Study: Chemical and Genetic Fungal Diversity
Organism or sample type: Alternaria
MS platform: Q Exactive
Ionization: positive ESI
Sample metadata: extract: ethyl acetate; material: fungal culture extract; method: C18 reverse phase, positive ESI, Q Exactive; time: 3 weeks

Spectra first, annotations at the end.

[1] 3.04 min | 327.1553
84.044|331 "C4H6NO+",102.055|454 "C4H8NO2+",107.086|46 "C8H11+",138.128|52 "C9H16N+",156.102|51 "C8H14NO2+",162.091|51 "C10H12NO+",180.102|110 "C10H14NO2+",196.061|172 "C9H10NO4+",197.129|203 "C10H17N2O2+",198.113|389 "C10H16NO3+",235.144|77 "C13H19N2O2+",263.139|72 "C14H19N2O3+",264.123|70 "C14H18NO4+",281.150|135 "C14H21N2O4+",282.131|58,291.134|81 "C15H19N2O4+",309.144|123 "C15H21N2O5+",327.155|999 "C15H23N2O6+ precursor"
[2] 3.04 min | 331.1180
85.028|46 "C4H5O2+",127.039|34,133.065|33,139.039|999 "C7H7O3+",140.042|42,149.060|44 "C9H9O2+",153.041|68,159.044|74 "C10H7O2+",175.075|112 "C11H11O2+",187.075|64 "C12H11O2+",201.091|45 "C13H13O2+",211.075|31,229.086|196 "C14H13O3+",243.065|87 "C14H11O4+",259.097|68 "C15H15O4+",271.097|33,313.107|98 "C18H17O5+",331.117|97 "C18H19O6+ precursor"
[3] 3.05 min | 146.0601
91.054|41 "C7H7+",117.070|28,118.065|999 "C8H8N+",119.069|65,146.060|522 "C9H8NO+ precursor"

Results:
1 (327.1553): Ion formula C15H23N2O6+; adduct and structure open.
2 (331.1180): Ion formula C18H19O6+; adduct and structure open. (p = 0.99)
3 (146.0601): Ion formula C9H8NO+; adduct and structure open. (p = 1.00)
